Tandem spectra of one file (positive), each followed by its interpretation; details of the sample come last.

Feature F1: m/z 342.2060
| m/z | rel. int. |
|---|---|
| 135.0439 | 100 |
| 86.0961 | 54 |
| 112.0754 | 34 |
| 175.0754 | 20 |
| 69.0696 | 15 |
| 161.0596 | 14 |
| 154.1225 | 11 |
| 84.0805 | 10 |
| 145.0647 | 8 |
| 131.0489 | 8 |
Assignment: [M+H]+, C21H27NO3, O=C(C=CCCCCC=Cc1ccc2c(c1)OCO2)N1CCCCC1, Pipernonaline [level 2]. Retention 699 s.
Peak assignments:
- m/z 69.0696 C5H9+
- m/z 84.0805 C5H10N+ tetrahydropyridinium (piperidine type)
- m/z 86.0961 C5H12N+
- m/z 112.0754 C6H10NO+
- m/z 131.0489 C9H7O+
- m/z 135.0439 C8H7O2+
- m/z 145.0647 C10H9O+
- m/z 154.1225 C9H16NO+
- m/z 161.0596 C10H9O2+
- m/z 175.0754 C11H11O2+

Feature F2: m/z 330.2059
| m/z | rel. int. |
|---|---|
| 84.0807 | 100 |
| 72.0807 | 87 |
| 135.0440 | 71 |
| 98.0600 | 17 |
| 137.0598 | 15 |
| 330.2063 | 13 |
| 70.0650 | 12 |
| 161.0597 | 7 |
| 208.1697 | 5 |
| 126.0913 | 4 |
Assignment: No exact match. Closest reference: Piperolein B, O=C(CCCCCCC=Cc1ccc2c(c1)OCO2)N1CCCCC1 ([M+H]+ 344.2220), shifted by -14.0157 (-CH2). That gives C20H27NO3 ([M+H]+). The link is tentative. Retention 700 s.
Peak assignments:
- m/z 70.0650 C4H8N+
- m/z 72.0807 C4H10N+
- m/z 84.0807 C5H10N+
- m/z 98.0600 C5H8NO+
- m/z 126.0913 C7H12NO+
- m/z 135.0440 C8H7O2+
- m/z 161.0597 C10H9O2+
- m/z 208.1697 C13H22NO+
- m/z 330.2063 C20H28NO3+ precursor

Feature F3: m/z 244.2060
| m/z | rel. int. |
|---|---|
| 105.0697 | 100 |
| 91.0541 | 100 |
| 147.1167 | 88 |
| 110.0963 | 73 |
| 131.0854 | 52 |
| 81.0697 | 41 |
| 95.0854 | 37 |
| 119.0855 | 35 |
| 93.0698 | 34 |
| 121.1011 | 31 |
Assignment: Ion formula C17H26N+; adduct and structure open. Confidence 0.98. Retention 704 s.
Peak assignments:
- m/z 81.0697 C6H9+
- m/z 91.0541 C7H7+
- m/z 93.0698 C7H9+
- m/z 95.0854 C7H11+
- m/z 105.0697 C8H9+
- m/z 110.0963 C7H12N+
- m/z 119.0855 C9H11+
- m/z 121.1011 C9H13+
- m/z 131.0854 C10H11+
- m/z 147.1167 C11H15+ (loss of C6H11N)

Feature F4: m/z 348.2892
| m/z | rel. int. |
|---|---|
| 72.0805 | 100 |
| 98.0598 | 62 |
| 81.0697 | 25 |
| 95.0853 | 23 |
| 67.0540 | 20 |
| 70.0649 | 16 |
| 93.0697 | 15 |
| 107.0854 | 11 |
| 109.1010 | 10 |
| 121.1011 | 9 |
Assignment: Ion formula C22H38NO2+; adduct and structure open. Confidence 1.00. Retention 704 s.
Peak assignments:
- m/z 67.0540 C5H7+
- m/z 70.0649 C4H8N+
- m/z 72.0805 C4H10N+
- m/z 81.0697 C6H9+
- m/z 93.0697 C7H9+
- m/z 95.0853 C7H11+
- m/z 98.0598 C5H8NO+
- m/z 107.0854 C8H11+
- m/z 109.1010 C8H13+
- m/z 121.1011 C9H13+

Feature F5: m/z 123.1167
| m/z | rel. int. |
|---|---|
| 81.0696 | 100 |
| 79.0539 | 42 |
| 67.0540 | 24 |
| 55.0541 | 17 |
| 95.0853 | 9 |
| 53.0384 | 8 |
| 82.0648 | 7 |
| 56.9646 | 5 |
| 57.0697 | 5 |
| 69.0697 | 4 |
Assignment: Ion formula C9H15+; adduct and structure open. Confidence 1.00. Retention 704 s.
Peak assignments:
- m/z 53.0384 C4H5+ (loss of C5H10)
- m/z 55.0541 C4H7+ (loss of C5H8)
- m/z 57.0697 C4H9+ (loss of C5H6)
- m/z 67.0540 C5H7+ (loss of C4H8)
- m/z 69.0697 C5H9+ (loss of C4H6)
- m/z 79.0539 C6H7+ (loss of C3H8)
- m/z 81.0696 C6H9+ (loss of C3H6)
- m/z 95.0853 C7H11+ (loss of C2H4)

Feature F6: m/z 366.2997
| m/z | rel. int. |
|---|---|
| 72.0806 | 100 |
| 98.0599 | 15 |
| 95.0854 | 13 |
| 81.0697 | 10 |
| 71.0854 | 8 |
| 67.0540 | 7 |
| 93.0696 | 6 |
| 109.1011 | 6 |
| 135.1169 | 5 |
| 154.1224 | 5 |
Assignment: Likely formula C22H39NO3 ([M+H]+, ion C22H40NO3+). Confidence 0.95. Retention 705 s.
Peak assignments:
- m/z 67.0540 C5H7+
- m/z 71.0854 C5H11+
- m/z 72.0806 C4H10N+
- m/z 81.0697 C6H9+
- m/z 93.0696 C7H9+
- m/z 95.0854 C7H11+
- m/z 98.0599 C5H8NO+
- m/z 109.1011 C8H13+
- m/z 135.1169 C10H15+
- m/z 154.1224 C9H16NO+

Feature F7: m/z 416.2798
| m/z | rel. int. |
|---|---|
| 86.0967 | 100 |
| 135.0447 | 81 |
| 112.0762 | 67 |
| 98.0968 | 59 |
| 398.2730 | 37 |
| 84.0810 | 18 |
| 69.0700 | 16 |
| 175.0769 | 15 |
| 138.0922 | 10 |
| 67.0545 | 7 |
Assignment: Likely formula C25H37NO4 ([M+H]+, ion C25H38NO4+). Likely class: Benzodioxoles. Confidence 0.98. Retention 707 s.
Peak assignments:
- m/z 67.0545 C5H7+
- m/z 69.0700 C5H9+
- m/z 84.0810 C5H10N+
- m/z 86.0967 C5H12N+
- m/z 98.0968 C6H12N+
- m/z 112.0762 C6H10NO+
- m/z 135.0447 C8H7O2+

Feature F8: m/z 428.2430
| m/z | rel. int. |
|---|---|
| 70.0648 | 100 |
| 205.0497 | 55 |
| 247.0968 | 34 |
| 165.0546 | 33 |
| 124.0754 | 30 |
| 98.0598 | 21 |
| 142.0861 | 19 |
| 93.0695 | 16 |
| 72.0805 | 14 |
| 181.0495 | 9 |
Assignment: Ion formula C25H34NO5+; adduct and structure open. Confidence 0.95. Retention 709 s.
Peak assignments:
- m/z 70.0648 C4H8N+
- m/z 72.0805 C4H10N+
- m/z 93.0695 C7H9+
- m/z 98.0598 C5H8NO+
- m/z 124.0754 C7H10NO+
- m/z 142.0861 C7H12NO2+
- m/z 165.0546 C9H9O3+
- m/z 181.0495 C9H9O4+
- m/z 205.0497 C11H9O4+
- m/z 247.0968 C14H15O4+

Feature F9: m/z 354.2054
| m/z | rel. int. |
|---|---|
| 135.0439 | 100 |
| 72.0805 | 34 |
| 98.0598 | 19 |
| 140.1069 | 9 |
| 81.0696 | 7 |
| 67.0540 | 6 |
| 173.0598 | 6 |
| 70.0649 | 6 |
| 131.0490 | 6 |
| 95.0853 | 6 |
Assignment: Ion formula C22H28NO3+; adduct and structure open. Confidence 1.00. Retention 710 s.
Peak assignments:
- m/z 67.0540 C5H7+
- m/z 70.0649 C4H8N+
- m/z 72.0805 C4H10N+
- m/z 81.0696 C6H9+
- m/z 95.0853 C7H11+
- m/z 98.0598 C5H8NO+
- m/z 131.0490 C9H7O+
- m/z 135.0439 C8H7O2+
- m/z 140.1069 C8H14NO+
- m/z 173.0598 C11H9O2+

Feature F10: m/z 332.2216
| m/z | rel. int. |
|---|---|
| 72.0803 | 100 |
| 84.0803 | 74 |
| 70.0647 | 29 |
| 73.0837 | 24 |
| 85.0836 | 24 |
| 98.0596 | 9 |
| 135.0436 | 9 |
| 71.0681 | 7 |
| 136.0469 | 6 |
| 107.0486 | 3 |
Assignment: Ion formula C20H30NO3+; adduct and structure open. Confidence 1.00. Retention 711 s.
Peak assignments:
- m/z 70.0647 C4H8N+
- m/z 72.0803 C4H10N+
- m/z 84.0803 C5H10N+
- m/z 98.0596 C5H8NO+
- m/z 135.0436 C8H7O2+

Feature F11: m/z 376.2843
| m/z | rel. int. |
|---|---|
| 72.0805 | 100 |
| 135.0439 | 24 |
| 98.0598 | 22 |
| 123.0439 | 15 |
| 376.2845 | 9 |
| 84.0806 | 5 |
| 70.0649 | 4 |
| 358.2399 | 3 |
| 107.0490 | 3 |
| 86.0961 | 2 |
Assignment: Ion formula C23H38NO3+; adduct and structure open. Confidence 0.99. Retention 714 s.
Peak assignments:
- m/z 70.0649 C4H8N+
- m/z 72.0805 C4H10N+
- m/z 84.0806 C5H10N+
- m/z 98.0598 C5H8NO+
- m/z 123.0439 C7H7O2+
- m/z 135.0439 C8H7O2+
- m/z 376.2845 C23H38NO3+ precursor

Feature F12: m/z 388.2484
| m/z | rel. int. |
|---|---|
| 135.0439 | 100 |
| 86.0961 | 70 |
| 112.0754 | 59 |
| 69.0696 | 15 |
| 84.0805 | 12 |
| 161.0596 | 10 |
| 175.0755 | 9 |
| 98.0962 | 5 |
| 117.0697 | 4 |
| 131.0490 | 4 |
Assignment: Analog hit: Piperolein B | O=C(CCCCCCC=Cc1ccc2c(c1)OCO2)N1CCCCC1 | [M+H]+ | delta +44.0262 | +C2H4O. So [M+H]+ of C23H33NO4. The formula is firmer than the structure. Retention 715 s.
Peak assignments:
- m/z 69.0696 C5H9+
- m/z 84.0805 C5H10N+
- m/z 86.0961 C5H12N+
- m/z 98.0962 C6H12N+
- m/z 112.0754 C6H10NO+
- m/z 117.0697 C9H9+
- m/z 131.0490 C9H7O+
- m/z 135.0439 C8H7O2+
- m/z 161.0596 C10H9O2+
- m/z 175.0755 C11H11O2+

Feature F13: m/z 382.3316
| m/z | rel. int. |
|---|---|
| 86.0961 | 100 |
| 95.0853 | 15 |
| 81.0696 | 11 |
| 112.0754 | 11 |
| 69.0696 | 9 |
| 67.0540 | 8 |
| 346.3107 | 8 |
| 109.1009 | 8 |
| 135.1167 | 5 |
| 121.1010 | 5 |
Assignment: Likely formula C23H43NO3 ([M+H]+, ion C23H44NO3+). Confidence 0.91. Retention 716 s.
Peak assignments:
- m/z 67.0540 C5H7+
- m/z 69.0696 C5H9+
- m/z 81.0696 C6H9+
- m/z 86.0961 C5H12N+
- m/z 95.0853 C7H11+
- m/z 109.1009 C8H13+
- m/z 112.0754 C6H10NO+
- m/z 121.1010 C9H13+
- m/z 135.1167 C10H15+
- m/z 346.3107 C23H40NO+ (loss of 2 H2O)

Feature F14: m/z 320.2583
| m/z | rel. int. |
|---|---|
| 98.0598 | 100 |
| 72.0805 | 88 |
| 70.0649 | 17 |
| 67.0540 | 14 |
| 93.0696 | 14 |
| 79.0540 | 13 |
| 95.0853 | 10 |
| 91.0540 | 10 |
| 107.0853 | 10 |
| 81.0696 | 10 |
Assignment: Ion formula C20H34NO2+; adduct and structure open. Confidence 1.00. Retention 722 s.
Peak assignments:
- m/z 67.0540 C5H7+
- m/z 70.0649 C4H8N+
- m/z 72.0805 C4H10N+
- m/z 79.0540 C6H7+
- m/z 81.0696 C6H9+
- m/z 91.0540 C7H7+
- m/z 93.0696 C7H9+
- m/z 95.0853 C7H11+
- m/z 98.0598 C5H8NO+
- m/z 107.0853 C8H11+

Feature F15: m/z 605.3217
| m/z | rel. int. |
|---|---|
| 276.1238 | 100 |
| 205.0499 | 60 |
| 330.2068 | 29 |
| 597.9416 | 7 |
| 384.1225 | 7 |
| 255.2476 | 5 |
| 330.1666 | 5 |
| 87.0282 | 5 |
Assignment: Unknown. Retention 724 s.

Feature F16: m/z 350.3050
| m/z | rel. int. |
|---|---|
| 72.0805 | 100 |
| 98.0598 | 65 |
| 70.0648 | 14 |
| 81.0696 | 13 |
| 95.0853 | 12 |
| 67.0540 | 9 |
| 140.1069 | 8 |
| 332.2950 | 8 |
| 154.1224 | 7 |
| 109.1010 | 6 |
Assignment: Likely formula C22H39NO2 ([M+H]+, ion C22H40NO2+). Confidence 0.96. Retention 727 s.
Peak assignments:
- m/z 67.0540 C5H7+
- m/z 70.0648 C4H8N+
- m/z 72.0805 C4H10N+
- m/z 81.0696 C6H9+
- m/z 95.0853 C7H11+
- m/z 98.0598 C5H8NO+
- m/z 109.1010 C8H13+
- m/z 140.1069 C8H14NO+
- m/z 154.1224 C9H16NO+
- m/z 332.2950 C22H38NO+ (loss of H2O)

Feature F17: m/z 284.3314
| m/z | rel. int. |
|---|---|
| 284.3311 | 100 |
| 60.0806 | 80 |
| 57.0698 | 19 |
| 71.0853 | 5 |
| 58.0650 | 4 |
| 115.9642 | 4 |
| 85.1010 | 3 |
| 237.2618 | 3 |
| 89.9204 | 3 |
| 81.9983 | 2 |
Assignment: Likely formula C19H42N ([M]+, ion C19H42N+). Confidence 1.00. Retention 728 s.
Peak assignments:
- m/z 57.0698 C4H9+
- m/z 58.0650 C3H8N+
- m/z 60.0806 C3H10N+
- m/z 71.0853 C5H11+
- m/z 284.3311 C19H42N+ precursor
Candidates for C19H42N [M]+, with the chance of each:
- 0.18 cetrimonium, CCCCCCCCCCCCCCCC[N+](C)(C)C
- 0.82 something else

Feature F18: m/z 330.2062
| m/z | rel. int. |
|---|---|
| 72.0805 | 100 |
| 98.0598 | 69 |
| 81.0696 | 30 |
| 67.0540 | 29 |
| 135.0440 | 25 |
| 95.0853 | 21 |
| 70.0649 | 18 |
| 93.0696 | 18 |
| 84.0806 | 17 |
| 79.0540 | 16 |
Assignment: Likely formula C20H27NO3 ([M+H]+, ion C20H28NO3+). Confidence 0.99. Retention 729 s.
Peak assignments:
- m/z 67.0540 C5H7+
- m/z 70.0649 C4H8N+
- m/z 72.0805 C4H10N+
- m/z 79.0540 C6H7+
- m/z 81.0696 C6H9+
- m/z 84.0806 C5H10N+
- m/z 93.0696 C7H9+
- m/z 95.0853 C7H11+
- m/z 98.0598 C5H8NO+
- m/z 135.0440 C8H7O2+

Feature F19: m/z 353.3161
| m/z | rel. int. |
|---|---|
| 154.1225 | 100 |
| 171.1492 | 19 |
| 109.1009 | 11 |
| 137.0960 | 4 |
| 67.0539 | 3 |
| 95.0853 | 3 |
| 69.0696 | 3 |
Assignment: Likely formula C21H40N2O2 ([M+H]+, ion C21H41N2O2+). Confidence 0.89. Retention 730 s.
Peak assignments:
- m/z 109.1009 C8H13+
- m/z 154.1225 C9H16NO+
- m/z 171.1492 C9H19N2O+

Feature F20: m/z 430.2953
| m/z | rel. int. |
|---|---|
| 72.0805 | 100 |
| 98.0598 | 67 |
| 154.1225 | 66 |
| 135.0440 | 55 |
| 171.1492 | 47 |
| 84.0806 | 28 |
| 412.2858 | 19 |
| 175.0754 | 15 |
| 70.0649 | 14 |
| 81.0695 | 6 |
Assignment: Likely formula C26H39NO4 ([M+H]+, ion C26H40NO4+). Likely class: Benzodioxoles. Confidence 0.96. Retention 730 s.
Peak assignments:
- m/z 70.0649 C4H8N+
- m/z 72.0805 C4H10N+
- m/z 81.0695 C6H9+
- m/z 84.0806 C5H10N+
- m/z 98.0598 C5H8NO+
- m/z 135.0440 C8H7O2+
- m/z 154.1225 C9H16NO+
- m/z 175.0754 C11H11O2+

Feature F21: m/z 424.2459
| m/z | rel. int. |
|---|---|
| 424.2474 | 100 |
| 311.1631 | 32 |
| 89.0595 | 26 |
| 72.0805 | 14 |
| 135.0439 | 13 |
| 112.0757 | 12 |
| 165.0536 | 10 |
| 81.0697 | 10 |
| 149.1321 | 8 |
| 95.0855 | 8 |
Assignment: Likely formula C24H35NO4 ([M+Na]+, ion C24H35NNaO4+). Likely class: Benzodioxoles. Another ion of the same compound would help confirm this. Confidence 0.93. Retention 734 s.
Peak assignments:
- m/z 72.0805 C4H10N+
- m/z 81.0697 C6H9+
- m/z 95.0855 C7H11+
- m/z 112.0757 C6H10NO+
- m/z 135.0439 C8H7O2+
- m/z 149.1321 C11H17+
- m/z 165.0536 C9H9O3+
- m/z 311.1631 C20H23O3+
- m/z 424.2474 C24H35NNaO4+ precursor

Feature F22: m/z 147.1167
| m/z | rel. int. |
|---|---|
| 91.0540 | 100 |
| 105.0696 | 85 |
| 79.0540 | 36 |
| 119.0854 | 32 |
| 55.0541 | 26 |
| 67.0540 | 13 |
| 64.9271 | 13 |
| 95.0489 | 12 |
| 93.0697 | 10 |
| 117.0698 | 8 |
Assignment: Ion formula C11H15+; adduct and structure open. Confidence 1.00. Retention 734 s.
Peak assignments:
- m/z 55.0541 C4H7+ (loss of C7H8)
- m/z 67.0540 C5H7+ (loss of C6H8)
- m/z 79.0540 C6H7+ (loss of C5H8)
- m/z 91.0540 C7H7+ (loss of C4H8)
- m/z 93.0697 C7H9+ (loss of C4H6)
- m/z 105.0696 C8H9+ (loss of C3H6)
- m/z 117.0698 C9H9+ (loss of C2H6)
- m/z 119.0854 C9H11+ (loss of C2H4)

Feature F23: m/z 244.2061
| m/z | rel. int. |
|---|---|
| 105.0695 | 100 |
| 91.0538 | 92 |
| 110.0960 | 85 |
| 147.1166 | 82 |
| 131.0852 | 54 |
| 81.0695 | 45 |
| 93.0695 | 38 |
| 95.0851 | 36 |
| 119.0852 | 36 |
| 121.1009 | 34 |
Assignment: Ion formula C17H26N+; adduct and structure open. Confidence 0.98. Retention 734 s.
Peak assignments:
- m/z 81.0695 C6H9+
- m/z 91.0538 C7H7+
- m/z 93.0695 C7H9+
- m/z 95.0851 C7H11+
- m/z 105.0695 C8H9+
- m/z 110.0960 C7H12N+
- m/z 119.0852 C9H11+
- m/z 121.1009 C9H13+
- m/z 131.0852 C10H11+
- m/z 147.1166 C11H15+ (loss of C6H11N)

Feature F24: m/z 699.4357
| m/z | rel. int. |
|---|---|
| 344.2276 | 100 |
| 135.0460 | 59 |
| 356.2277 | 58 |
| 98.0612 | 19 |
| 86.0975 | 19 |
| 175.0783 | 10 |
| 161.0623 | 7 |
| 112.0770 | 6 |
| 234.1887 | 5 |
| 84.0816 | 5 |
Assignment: Not annotated. Retention 734 s.

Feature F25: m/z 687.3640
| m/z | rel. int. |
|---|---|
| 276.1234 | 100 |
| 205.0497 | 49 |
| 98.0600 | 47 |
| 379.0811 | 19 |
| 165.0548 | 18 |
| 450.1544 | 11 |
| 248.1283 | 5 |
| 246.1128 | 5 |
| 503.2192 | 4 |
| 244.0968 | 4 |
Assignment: No annotation. Retention 736 s.

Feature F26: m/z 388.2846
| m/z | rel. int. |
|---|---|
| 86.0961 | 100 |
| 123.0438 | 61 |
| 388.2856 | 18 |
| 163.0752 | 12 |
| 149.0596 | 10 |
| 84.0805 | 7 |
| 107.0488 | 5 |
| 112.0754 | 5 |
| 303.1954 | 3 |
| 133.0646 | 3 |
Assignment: Likely formula C24H37NO3 ([M+H]+, ion C24H38NO3+). Confidence 0.76. Retention 737 s.
Peak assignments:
- m/z 84.0805 C5H10N+
- m/z 86.0961 C5H12N+
- m/z 107.0488 C7H7O+
- m/z 112.0754 C6H10NO+
- m/z 123.0438 C7H7O2+
- m/z 149.0596 C9H9O2+
- m/z 163.0752 C10H11O2+
- m/z 388.2856 C24H38NO3+ precursor
Candidates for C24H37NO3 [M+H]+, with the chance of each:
- 0.14 O=C(C=CCCCCCCCCCCc1ccc(O)c(O)c1)N1CCCCC1 (in silico)
- 0.86 something else

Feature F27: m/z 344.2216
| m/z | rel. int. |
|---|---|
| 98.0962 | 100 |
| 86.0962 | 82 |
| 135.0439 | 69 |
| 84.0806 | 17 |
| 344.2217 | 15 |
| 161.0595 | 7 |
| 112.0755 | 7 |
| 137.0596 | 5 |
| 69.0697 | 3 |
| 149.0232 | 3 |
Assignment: Level 3: C21H29NO3 | [M+H]+ | Piperolein B or isomer | C(=O)(CCCCCCC=Cc1ccc2c(c1)OCO2)N1CCCCC1. Retention 739 s.
Peak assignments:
- m/z 69.0697 C5H9+
- m/z 84.0806 C5H10N+
- m/z 86.0962 C5H12N+
- m/z 98.0962 C6H12N+
- m/z 112.0755 C6H10NO+
- m/z 135.0439 C8H7O2+
- m/z 161.0595 C10H9O2+
- m/z 344.2217 C21H30NO3+ precursor

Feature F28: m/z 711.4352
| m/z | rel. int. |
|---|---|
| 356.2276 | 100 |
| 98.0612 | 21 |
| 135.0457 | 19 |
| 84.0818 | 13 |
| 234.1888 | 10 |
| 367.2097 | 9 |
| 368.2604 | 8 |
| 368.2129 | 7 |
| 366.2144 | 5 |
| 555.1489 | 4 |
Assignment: No annotation. Retention 740 s.

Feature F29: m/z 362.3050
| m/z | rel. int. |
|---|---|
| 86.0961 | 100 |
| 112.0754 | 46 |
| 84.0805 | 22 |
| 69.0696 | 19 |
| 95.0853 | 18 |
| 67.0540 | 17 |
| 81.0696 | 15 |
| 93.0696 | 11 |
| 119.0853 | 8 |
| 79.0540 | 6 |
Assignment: Ion formula C23H40NO2+; adduct and structure open. Confidence 0.94. Retention 741 s.
Peak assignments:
- m/z 67.0540 C5H7+
- m/z 69.0696 C5H9+
- m/z 79.0540 C6H7+
- m/z 81.0696 C6H9+
- m/z 84.0805 C5H10N+
- m/z 86.0961 C5H12N+
- m/z 93.0696 C7H9+
- m/z 95.0853 C7H11+
- m/z 112.0754 C6H10NO+
- m/z 119.0853 C9H11+

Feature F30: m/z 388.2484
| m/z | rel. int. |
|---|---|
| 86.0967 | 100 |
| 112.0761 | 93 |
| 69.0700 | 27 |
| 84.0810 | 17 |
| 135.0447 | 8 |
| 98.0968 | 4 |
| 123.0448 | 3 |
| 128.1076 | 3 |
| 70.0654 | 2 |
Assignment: Likely formula C23H33NO4 ([M+H]+, ion C23H34NO4+). Likely class: Benzodioxoles. Confidence 0.98. Retention 742 s.
Peak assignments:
- m/z 69.0700 C5H9+
- m/z 84.0810 C5H10N+
- m/z 86.0967 C5H12N+
- m/z 112.0761 C6H10NO+
- m/z 135.0447 C8H7O2+

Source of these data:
Sample origin: Piper
Acquired on: Orbitrap ID-X
Preparation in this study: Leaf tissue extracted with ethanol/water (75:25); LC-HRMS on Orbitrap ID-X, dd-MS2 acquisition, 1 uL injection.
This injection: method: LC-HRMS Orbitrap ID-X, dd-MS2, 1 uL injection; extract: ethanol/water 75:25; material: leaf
Project: Piper Plants LC-HRMS Screening
MassIVE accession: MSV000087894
